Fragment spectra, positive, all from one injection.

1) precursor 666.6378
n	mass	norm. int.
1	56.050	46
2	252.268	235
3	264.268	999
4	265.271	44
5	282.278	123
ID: The ion is C42H84NO4+. Class: Sphingolipids. Estimated probability 1.00. RT 9.7 min.
Annotated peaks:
282.278 C18H36NO+
264.268 C18H34N+
252.268 C17H34N+
56.050 C3H6N+

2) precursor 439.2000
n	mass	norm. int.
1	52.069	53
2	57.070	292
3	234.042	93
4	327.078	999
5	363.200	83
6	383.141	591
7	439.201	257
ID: C26H32O4P+; most likely C26H31O4P as [M+H]+. No structure assigned. Estimated probability 0.98. RT 10.6 min.
Possible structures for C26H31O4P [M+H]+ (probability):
bis(4-tert-butylphenyl) phenyl phosphate, CC(C)(C)c1ccc(OP(=O)(Oc2ccccc2)Oc2ccc(C(C)(C)C)cc2)cc1: 0.16
bis(2-tert-butylphenyl) phenyl phosphate, CC(C)(C)c1ccccc1OP(=O)(Oc1ccccc1)Oc1ccccc1C(C)(C)C: 0.15
(2,4-ditert-butylphenyl) diphenyl phosphate, CC(C)(C)c1ccc(OP(=O)(Oc2ccccc2)Oc2ccccc2)c(C(C)(C)C)c1: 0.05
bis(3-tert-butylphenyl) phenyl phosphate, CC(C)(C)c1cccc(OP(=O)(Oc2ccccc2)Oc2cccc(C(C)(C)C)c2)c1: 0.03
something else: 0.61
Annotated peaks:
439.201 C26H32O4P+ (precursor)
383.141 C22H24O4P+ (C4H8 lost)
327.078 C18H16O4P+ (C8H16 lost)
57.070 C4H9+

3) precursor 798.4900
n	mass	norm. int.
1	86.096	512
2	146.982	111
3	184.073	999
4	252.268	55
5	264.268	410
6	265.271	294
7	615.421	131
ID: No annotation. RT 7.7 min.

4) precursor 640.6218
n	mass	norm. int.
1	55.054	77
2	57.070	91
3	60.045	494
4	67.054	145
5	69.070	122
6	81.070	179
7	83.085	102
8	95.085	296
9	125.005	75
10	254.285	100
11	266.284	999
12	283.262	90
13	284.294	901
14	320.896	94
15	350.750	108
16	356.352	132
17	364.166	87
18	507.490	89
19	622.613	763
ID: C40H82NO4+; most likely C40H81NO4 as [M+H]+. No structure assigned. Class: Sphingolipids. Estimated probability 0.98. RT 9.1 min.
Annotated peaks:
622.613 C40H80NO3+ (H2O lost)
356.352 C22H46NO2+
284.294 C18H38NO+
283.262 C18H35O2+
266.284 C18H36N+
254.285 C17H36N+
95.085 C7H11+
83.085 C6H11+
81.070 C6H9+
69.070 C5H9+
67.054 C5H7+
60.045 C2H6NO+
57.070 C4H9+
55.054 C4H7+

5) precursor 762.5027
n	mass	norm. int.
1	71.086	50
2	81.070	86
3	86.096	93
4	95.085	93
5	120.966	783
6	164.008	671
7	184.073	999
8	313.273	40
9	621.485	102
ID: The ion is C41H74NNaO8P+. Class: Glycerophospholipids. Estimated probability 0.96. RT 9.0 min.
Annotated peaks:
313.273 C19H37O3+
164.008 C2H8NNaO4P+
95.085 C7H11+
86.096 C5H12N+
81.070 C6H9+
71.086 C5H11+

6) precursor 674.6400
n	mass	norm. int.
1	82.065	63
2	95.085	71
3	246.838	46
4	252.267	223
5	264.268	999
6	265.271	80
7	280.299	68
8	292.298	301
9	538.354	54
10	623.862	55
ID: C44H84NO3+; most likely C44H83NO3 as [M+H]+. No structure assigned. Class: Sphingolipids. Estimated probability 0.94. RT 9.6 min.
Annotated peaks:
280.299 C19H38N+
264.268 C18H34N+
95.085 C7H11+
82.065 C5H8N+

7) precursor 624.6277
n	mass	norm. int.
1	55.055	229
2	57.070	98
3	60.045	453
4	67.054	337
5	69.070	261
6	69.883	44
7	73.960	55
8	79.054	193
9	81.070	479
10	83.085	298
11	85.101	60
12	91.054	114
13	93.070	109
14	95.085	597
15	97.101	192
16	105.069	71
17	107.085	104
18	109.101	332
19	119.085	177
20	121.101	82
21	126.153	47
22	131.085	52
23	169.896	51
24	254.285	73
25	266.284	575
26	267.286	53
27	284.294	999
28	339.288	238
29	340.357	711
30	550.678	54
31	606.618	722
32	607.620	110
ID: The ion is C40H82NO3+. Class: Sphingolipids. Estimated probability 1.00. RT 9.2 min.
Annotated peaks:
606.618 C40H80NO2+ (H2O lost)
340.357 C22H46NO+
339.288 C21H39O3+
284.294 C18H38NO+
266.284 C18H36N+
254.285 C17H36N+
131.085 C10H11+
121.101 C9H13+
119.085 C9H11+
109.101 C8H13+
107.085 C8H11+
105.069 C8H9+
97.101 C7H13+
95.085 C7H11+
93.070 C7H9+
91.054 C7H7+
85.101 C6H13+
83.085 C6H11+
81.070 C6H9+
79.054 C6H7+
69.070 C5H9+
67.054 C5H7+
60.045 C2H6NO+
57.070 C4H9+
55.055 C4H7+

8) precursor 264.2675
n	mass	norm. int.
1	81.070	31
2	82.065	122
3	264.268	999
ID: The ion is C18H34N+. May be an in-source fragment. Estimated probability 0.99. RT 9.6 min.
Annotated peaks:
264.268 C18H34N+ (precursor)
82.065 C5H8N+ (C13H26 lost)
81.070 C6H9+ (C12H25N lost)

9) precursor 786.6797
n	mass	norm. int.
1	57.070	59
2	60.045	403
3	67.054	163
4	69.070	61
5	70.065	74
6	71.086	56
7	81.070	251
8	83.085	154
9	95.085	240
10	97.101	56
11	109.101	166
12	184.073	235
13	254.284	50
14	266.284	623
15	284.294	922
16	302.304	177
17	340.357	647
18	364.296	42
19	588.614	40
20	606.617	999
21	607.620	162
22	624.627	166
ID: C46H92NO8+; most likely C46H91NO8 as [M+H]+. No structure assigned. Class: Sphingolipids. Estimated probability 0.98. RT 9.3 min.
Annotated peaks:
624.627 C40H82NO3+ (C6H10O5 lost)
606.617 C40H80NO2+ (C6H12O6 lost)
340.357 C22H46NO+
302.304 C18H40NO2+
284.294 C18H38NO+
266.284 C18H36N+
254.284 C17H36N+
184.073 C9H12O4+•
109.101 C8H13+
97.101 C7H13+
95.085 C7H11+
83.085 C6H11+
81.070 C6H9+
71.086 C5H11+
70.065 C4H8N+
69.070 C5H9+
67.054 C5H7+
60.045 C2H6NO+
57.070 C4H9+

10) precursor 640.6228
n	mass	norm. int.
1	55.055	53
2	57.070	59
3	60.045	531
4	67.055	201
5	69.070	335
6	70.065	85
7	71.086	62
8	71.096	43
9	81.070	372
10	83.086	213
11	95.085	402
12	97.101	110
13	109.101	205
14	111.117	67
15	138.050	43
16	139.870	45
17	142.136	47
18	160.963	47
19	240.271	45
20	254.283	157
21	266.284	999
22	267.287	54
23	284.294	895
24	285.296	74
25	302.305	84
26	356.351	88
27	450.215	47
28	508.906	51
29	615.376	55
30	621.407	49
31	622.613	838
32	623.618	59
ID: C40H82NO4+; most likely C40H81NO4 as [M+H]+. No structure assigned. Class: Sphingolipids. Estimated probability 0.99. RT 8.6 min.
Annotated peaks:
622.613 C40H80NO3+ (H2O lost)
356.351 C22H46NO2+
302.305 C18H40NO2+
284.294 C18H38NO+
266.284 C18H36N+
254.283 C17H36N+
111.117 C8H15+
109.101 C8H13+
97.101 C7H13+
95.085 C7H11+
83.086 C6H11+
81.070 C6H9+
71.086 C5H11+
70.065 C4H8N+
69.070 C5H9+
67.055 C5H7+
60.045 C2H6NO+
57.070 C4H9+
55.055 C4H7+

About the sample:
Source: Mus musculus
Acquired on: Q Exactive
Preparation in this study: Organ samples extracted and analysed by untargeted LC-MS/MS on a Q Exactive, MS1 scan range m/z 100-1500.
Sex: female
Title: ABX 3D Mouse Plates 22-28
